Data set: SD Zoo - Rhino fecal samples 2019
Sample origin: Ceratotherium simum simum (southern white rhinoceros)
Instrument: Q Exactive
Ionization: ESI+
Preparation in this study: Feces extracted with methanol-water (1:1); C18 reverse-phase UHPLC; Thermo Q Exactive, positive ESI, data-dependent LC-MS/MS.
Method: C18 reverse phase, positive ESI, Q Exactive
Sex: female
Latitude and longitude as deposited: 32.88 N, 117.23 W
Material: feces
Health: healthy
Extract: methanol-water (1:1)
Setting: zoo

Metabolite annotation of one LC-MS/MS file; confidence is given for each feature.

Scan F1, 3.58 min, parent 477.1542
423.1227, 100 <C27H19O5+ loss of 3 H2O>; 424.1266, 21
441.1327, 14 <C27H21O6+ loss of 2 H2O>; 459.1436, 13 <C27H23O7+ loss of H2O>
395.1275, 12 <C26H19O4+ loss of CH6O4>; 413.1390, 11 <C26H21O5+ loss of CH2O2 + H2O>
251.0705, 7 <C16H11O3+>; 381.1125, 5 <C25H17O4+ loss of C2H8O4>
353.1194, 5; 405.1125, 4
371.1280, 3
C27H25O8+; most likely C27H24O8 as [M+H]+. No structure assigned. Estimated probability 0.90.

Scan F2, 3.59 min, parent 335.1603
257.1283, 100 <C15H17N2O2+ loss of C2H6O3>; 303.1343, 45 <C16H19N2O4+ loss of CH4O>
285.1236, 39 <C16H17N2O3+ loss of CH6O2>; 126.0914, 18 <C7H12NO+>
229.1332, 13 <C14H17N2O+>; 275.1383, 10 <C15H19N2O3+ loss of C2H4O2>
213.0891, 9; 258.1308, 9
289.1511, 8; 103.1092, 7
83.0854, 7 <C6H11+>; 199.1815, 7
Ion formula probably C17H23N2O5+. Estimated probability 0.66.

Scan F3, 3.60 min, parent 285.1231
285.1237, 100 <C16H17N2O3+ precursor>; 243.1135, 42 <C14H15N2O2+ loss of C2H2O>
257.1289, 40 <C15H17N2O2+ loss of CO>; 228.0891, 13 <C13H12N2O2+•>
215.0813, 12 <C12H11N2O2+ loss of C4H6O>; 215.1184, 8 <C13H15N2O+ loss of C3H2O2>
123.0434, 8 <C7H7O2+>; 229.0983, 8
212.1077, 8 <C14H14NO+ loss of C2H3NO2>; 229.1323, 6
116.0946, 5; 67.0547, 4 <C5H7+>
Ion formula C16H17N2O3+; adduct and structure open. Estimated probability 0.99.

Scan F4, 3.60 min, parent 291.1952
291.1945, 100 <C18H27O3+ precursor>; 273.1852, 59 <C18H25O2+ loss of H2O>
81.0699, 36 <C6H9+>; 149.0960, 28 <C10H13O+>
119.0856, 27 <C9H11+>; 145.1015, 25 <C11H13+>
131.0854, 25 <C10H11+>; 93.0699, 24 <C7H9+>
109.0648, 23 <C7H9O+>; 135.0804, 22 <C9H11O+>
161.0959, 20 <C11H13O+>; 121.0651, 18 <C8H9O+>
117.0698, 17 <C9H9+>; 166.0861, 15
133.1015, 15 <C10H13+>; 123.0805, 15 <C8H11O+>
105.0697, 15 <C8H9+>; 67.0546, 14 <C5H7+>
95.0854, 14 <C7H11+>; 107.0490, 14 <C7H7O+>
171.1162, 13 <C13H15+>; 83.0858, 13 <C6H11+>
175.1119, 12; 69.0701, 12 <C5H9+>
71.0495, 11; 107.0857, 11 <C8H11+>
79.0544, 10 <C6H7+>; 163.1114, 10 <C11H15O+>
97.1011, 10 <C7H13+>; 147.0808, 10 <C10H11O+>
143.0857, 10 <C11H11+>; 255.1736, 10 <C18H23O+ loss of 2 H2O>
57.0341, 10; 161.1326, 10 <C12H17+>
109.1010, 9 <C8H13+>; 125.0968, 9 <C8H13O+>
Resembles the [M+H-2H2O]+ spectrum of FA 18:2;O3 (m/z 293.2111); the precursor differs by -H2. Ion formula C18H27O3+. The link is tentative.

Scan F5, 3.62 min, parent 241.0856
241.0868, 100 <C15H13O3+ precursor>; 147.0440, 99 <C9H7O2+ loss of C6H6O>
199.0753, 77 <C13H11O2+ loss of C2H2O>; 119.0492, 38 <C8H7O+>
213.0910, 37 <C14H13O2+ loss of CO>; 195.0804, 14 <C14H11O+ loss of CH2O2>
185.0487, 13; 107.0494, 5 <C7H7O+>
223.0763, 5 <C15H11O2+ loss of H2O>; 167.0859, 5 <C13H11+ loss of C2H2O3>
148.0479, 3; 200.0804, 3
91.0546, 3
C15H13O3+; most likely C15H12O3 as [M+H]+. No structure assigned. Estimated probability 0.79.
Chance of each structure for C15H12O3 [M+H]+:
  2,3-bis(4-hydroxyphenyl)prop-2-enal, O=CC(=Cc1ccc(O)cc1)c1ccc(O)cc1 (0.06)
  3,3-bis(4-hydroxyphenyl)prop-2-enal, O=CC=C(c1ccc(O)cc1)c1ccc(O)cc1 (0.03)
  3-(4-hydroxyphenyl)-1H-isochromen-7-ol, Oc1ccc(C2=Cc3ccc(O)cc3CO2)cc1 (0.03)
  not listed (0.88)

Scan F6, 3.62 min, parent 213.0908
119.0492, 100 <C8H7O+ loss of C6H6O>; 91.0543, 50 <C7H7+>
213.0910, 19 <C14H13O2+ precursor>; 195.0804, 8 <C14H11O+ loss of H2O>
167.0858, 7 <C13H11+ loss of CH2O2>; 107.0492, 6 <C7H7O+>
177.0696, 4; 95.0491, 4
120.0572, 3
Ion formula C14H13O2+; adduct and structure open. Estimated probability 1.00.

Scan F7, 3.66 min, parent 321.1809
168.1019, 100 <C9H14NO2+>; 150.0914, 75 <C9H12NO+>
108.0807, 58 <C7H10N+>; 178.0862, 53 <C10H12NO2+>
126.0913, 49 <C7H12NO+>; 275.1755, 29 <C16H23N2O2+ loss of CH2O2>
196.0969, 25 <C10H14NO3+>; 303.1704, 25 <C17H23N2O3+ loss of H2O>
83.0857, 21 <C6H11+>; 136.0757, 17 <C8H10NO+>
55.0548, 9 <C4H7+>; 321.1794, 8 <C17H25N2O4+ precursor>
233.1653, 7 <C14H21N2O+ loss of C3H4O3>; 293.1859, 7 <C16H25N2O3+ loss of CO>
134.0962, 5 <C9H12N+>; 261.1605, 4 <C15H21N2O2+ loss of C2H4O2>
169.1057, 4; 151.0948, 3
C17H25N2O4+; most likely C17H24N2O4 as [M+H]+. No structure assigned. Estimated probability 0.92.

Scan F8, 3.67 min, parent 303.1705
150.0912, 100 <C9H12NO+>; 178.0863, 54 <C10H12NO2+>
126.0914, 52 <C7H12NO+>; 83.0856, 33 <C6H11+>
136.0758, 29 <C8H10NO+>; 108.0804, 29 <C7H10N+>
257.1284, 29 <C15H17N2O2+ loss of C2H6O>; 275.1754, 27 <C16H23N2O2+ loss of CO>
285.1226, 14; 303.1680, 13 <C17H23N2O3+ precursor>
55.0547, 12 <C4H7+>; 261.1613, 9
233.1658, 8 <C14H21N2O+ loss of C3H2O2>; 134.0963, 6 <C9H12N+>
96.0430, 6; 179.0893, 5
Ion formula C17H23N2O3+; adduct and structure open. Estimated probability 0.99.

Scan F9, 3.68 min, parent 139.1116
139.1117, 100 <C9H15O+ precursor>; 69.0702, 50 <C5H9+ loss of C4H6O>
74.0967, 49; 95.0855, 46 <C7H11+ loss of C2H4O>
121.1011, 43 <C9H13+ loss of H2O>; 93.0699, 42 <C7H9+ loss of C2H6O>
81.0700, 38 <C6H9+ loss of C3H6O>; 56.9653, 21
97.0648, 17 <C6H9O+ loss of C3H6>; 55.0547, 17 <C4H7+ loss of C5H8O>
79.0544, 16 <C6H7+ loss of C3H8O>; 67.0546, 13 <C5H7+ loss of C4H8O>
83.0493, 12 <C5H7O+ loss of C4H8>; 97.1012, 9 <C7H13+ loss of C2H2O>
111.1169, 5 <C8H15+ loss of CO>; 114.0889, 5
69.0338, 5 <C4H5O+ loss of C5H10>; 57.0340, 4 <C3H5O+ loss of C6H10>
55.0184, 3 <C3H3O+ loss of C6H12>; 122.1041, 3
83.0857, 3 <C6H11+ loss of C3H4O>; 113.9638, 3
116.9732, 2; 96.0888, 2
70.0735, 2; 82.0734, 2
71.0494, 2; 94.0730, 2
116.9659, 2; 98.9843, 2
Ion formula C9H15O+; adduct and structure open. Estimated probability 1.00.
Chance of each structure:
  Trans,cis-2,6-Nonadienal, CCC=CCCC=CC=O as [M+H]+ (0.10)
  4-Hydroxynonenal, CCCCCC(O)C=CC=O as [M+H-H2O]+ (0.05)
  2-prop-2-enylcyclohexan-1-one, C=CCC1CCCCC1=O as [M+H]+ (0.03)
  not listed (0.82)

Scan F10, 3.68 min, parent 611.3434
344.1727, 100 <C19H24N2O4+•>; 468.2484, 90 <C26H34N3O5+>
301.1552, 43 <C17H21N2O3+>; 343.1659, 42 <C19H23N2O4+>
593.3347, 35 <C33H45N4O6+ loss of H2O>; 469.2549, 18
180.1014, 13 <C10H14NO2+>; 329.1483, 11
264.2415, 8; 126.0907, 8 <C7H12NO+>
83.0858, 8 <C6H11+>; 373.9103, 7
61.0000, 7; 57.9110, 5
50.0156, 5
C33H47N4O7+; most likely C33H46N4O7 as [M+H]+. No structure assigned. Likely class: Tetrapyrroles and derivatives. Estimated probability 0.94.
Chance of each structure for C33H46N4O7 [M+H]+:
  CCC1C(C=C2NC(Cc3[nH]c(CC4NC(=O)C(C(C)O)=C4C)c(C)c3CCC(=O)O)=C(CCC(=O)O)C2C)NC(=O)C1C (0.06)
  CC=C1C(O)NC(Cc2[nH]c(C=c3[nH]c(=C(O)C4NC(=O)C(C)C4CC)c(C)c3CCC(=O)O)c(CCC(=O)O)c2C)C1C (0.06)
  not listed (0.88)

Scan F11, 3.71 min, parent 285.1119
199.0752, 100 <C13H11O2+ loss of C4H6O2>; 267.1011, 35 <C17H15O3+ loss of H2O>
147.0806, 27 <C10H11O+>; 121.0648, 21 <C8H9O+>
239.1072, 11 <C16H15O2+ loss of CH2O2>; 107.0490, 11 <C7H7O+>
145.0647, 11 <C10H9O+>; 200.0785, 9
285.1138, 9 <C17H17O4+ precursor>; 123.0434, 8 <C7H7O2+>
181.0645, 8 <C13H9O+>; 249.0915, 8 <C17H13O2+ loss of 2 H2O>
278.0665, 5; 226.7678, 5
132.0344, 5; 56.0653, 4
53.9081, 4
C17H17O4+; most likely C17H16O4 as [M+H]+. No structure assigned. Estimated probability 0.93.

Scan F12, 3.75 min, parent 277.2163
277.2163, 100 <C18H29O2+ precursor>; 135.1169, 57 <C10H15+>
107.0855, 45 <C8H11+>; 149.1326, 41 <C11H17+>
93.0697, 34 <C7H9+>; 81.0700, 33 <C6H9+>
121.1013, 32 <C9H13+>; 95.0855, 30 <C7H11+>
79.0545, 22 <C6H7+>; 147.1166, 16 <C11H15+>
67.0546, 13 <C5H7+>; 109.1012, 13 <C8H13+>
259.2062, 13 <C18H27O+ loss of H2O>; 105.0698, 11 <C8H9+>
119.0854, 10 <C9H11+>; 133.1013, 10 <C10H13+>
163.1479, 10 <C12H19+>; 131.0854, 9 <C10H11+>
83.0858, 8 <C6H11+>; 69.0702, 8 <C5H9+>
159.1171, 8 <C12H15+>; 145.1011, 7 <C11H13+>
178.1594, 7; 161.1327, 6 <C12H17+>
185.1320, 6; 241.1968, 5
91.0544, 5 <C7H7+>; 163.1127, 5 <C11H15O+>
265.0005, 5; 171.1161, 5
92.9170, 4; 85.0647, 4 <C5H9O+>
125.0945, 4
Ion formula C18H29O2+; adduct and structure open. Estimated probability 1.00.

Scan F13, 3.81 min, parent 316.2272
316.2271, 100 <C20H30NO2+ precursor>; 216.1747, 27 <C15H22N+>
101.0596, 3 <C5H9O2+>; 55.0546, 2 <C4H7+>
217.1767, 2; 83.0493, 2 <C5H7O+>
134.0962, 1 <C9H12N+>; 148.1124, 1
Ion formula C20H30NO2+; adduct and structure open. Estimated probability 0.99.

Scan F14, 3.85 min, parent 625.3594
344.1731, 100 <C19H24N2O4+•>; 468.2494, 88 <C26H34N3O5+>
301.1546, 40 <C17H21N2O3+>; 343.1661, 34 <C19H23N2O4+>
593.3367, 32; 469.2520, 18
289.1533, 11; 329.1494, 11 <C18H21N2O4+>
594.3319, 10; 285.1597, 8 <C17H21N2O2+>
83.0857, 7 <C6H11+>; 302.1572, 7
345.1744, 6; 180.1016, 6 <C10H14NO2+>
126.0913, 6 <C7H12NO+>; 601.6158, 5
55.0547, 5 <C4H7+>; 479.4507, 5
245.1275, 5; 136.9328, 4
94.0236, 4
C34H49N4O7+; most likely C34H48N4O7 as [M+H]+. No structure assigned. Likely class: Tetrapyrroles and derivatives. Estimated probability 0.98.

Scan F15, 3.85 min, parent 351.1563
184.1696, 100 <C11H22NO+>; 351.1517, 24
84.0809, 15 <C5H10N+>; 194.0088, 13 <C9H8NS2+>
185.1729, 5; 128.1067, 5 <C7H14NO+>
C18H27N2OS2+; most likely C18H26N2OS2 as [M+H]+. No structure assigned. Likely class: Benzothiazoles. Estimated probability 0.92.
Chance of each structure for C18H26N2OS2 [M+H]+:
  CC1(C)CC(O)CC(C)(C)N1CCSc1nc2ccccc2s1 (in silico) (0.21)
  not listed (0.79)

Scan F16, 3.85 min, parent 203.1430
203.1430, 100 <C14H19O+ precursor>; 185.1326, 26 <C14H17+ loss of H2O>
175.1483, 20 <C13H19+ loss of CO>; 119.0855, 16 <C9H11+ loss of C5H8O>
117.0700, 8 <C9H9+ loss of C5H10O>; 133.1010, 7 <C10H13+ loss of C4H6O>
143.0857, 7 <C11H11+ loss of C3H8O>; 81.0701, 7 <C6H9+>
93.0701, 7 <C7H9+>; 91.0545, 6 <C7H7+>
105.0697, 6 <C8H9+ loss of C6H10O>; 129.0697, 6 <C10H9+ loss of C4H10O>
67.0547, 5 <C5H7+>; 159.1167, 5 <C12H15+ loss of C2H4O>
135.0800, 5 <C9H11O+ loss of C5H8>; 147.1174, 5 <C11H15+ loss of C3H4O>
131.0857, 4 <C10H11+ loss of C4H8O>; 107.0858, 4 <C8H11+ loss of C6H8O>
79.0545, 4 <C6H7+>; 161.1327, 3 <C12H17+ loss of C2H2O>
95.0859, 3 <C7H11+>; 186.1347, 3
157.1012, 3 <C12H13+ loss of C2H6O>; 55.0546, 3 <C4H7+>
104.9152, 3
Ion formula C14H19O+; adduct and structure open. Estimated probability 1.00.

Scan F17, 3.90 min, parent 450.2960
450.2962, 100 <C24H40N3O5+ precursor>; 110.0713, 60 <C5H8N3+>
156.0771, 25 <C6H10N3O2+>; 404.2910, 21 <C23H38N3O3+ loss of CH2O2>
95.0603, 9 <C5H7N2+>; 112.0871, 7 <C5H10N3+>
83.0605, 6 <C4H7N2+>; 406.3081, 4
405.2960, 3; 110.9252, 3
211.2198, 3; 126.9391, 3
C24H40N3O5+; most likely C24H39N3O5 as [M+H]+. No structure assigned. Likely class: Carboxylic acids and derivatives. Estimated probability 0.76.

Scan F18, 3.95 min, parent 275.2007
275.2005, 100 <C18H27O2+ precursor>; 147.1167, 27 <C11H15+>
105.0699, 24 <C8H9+>; 119.0856, 23 <C9H11+>
133.1011, 22 <C10H13+>; 145.1013, 11 <C11H13+>
107.0853, 10 <C8H11+>; 91.0544, 10 <C7H7+>
81.0702, 9 <C6H9+>; 95.0855, 9 <C7H11+>
161.1324, 9 <C12H17+>; 159.1171, 8 <C12H15+>
131.0854, 8 <C10H11+>; 257.1905, 8 <C18H25O+ loss of H2O>
93.0698, 7 <C7H9+>; 121.1012, 6 <C9H13+>
67.0545, 6 <C5H7+>; 55.0547, 5 <C4H7+>
83.0857, 5 <C6H11+>; 239.1797, 4 <C18H23+ loss of 2 H2O>
69.0700, 4 <C5H9+>; 111.0802, 4 <C7H11O+>
109.1012, 4 <C8H13+>; 197.1324, 4 <C15H17+ loss of C3H10O2>
165.1280, 3 <C11H17O+>; 173.1325, 3 <C13H17+>
117.0695, 3 <C9H9+>; 79.0543, 3 <C6H7+>
185.1321, 3 <C14H17+ loss of C4H10O2>; 150.0909, 3
171.1171, 3 <C13H15+>; 163.1121, 3 <C11H15O+>
135.1171, 2 <C10H15+>; 143.0854, 2 <C11H11+>
137.0958, 2 <C9H13O+>; 157.1015, 2 <C12H13+>
Ion formula C18H27O2+; adduct and structure open. Likely class: Fatty Acyls. Estimated probability 1.00.
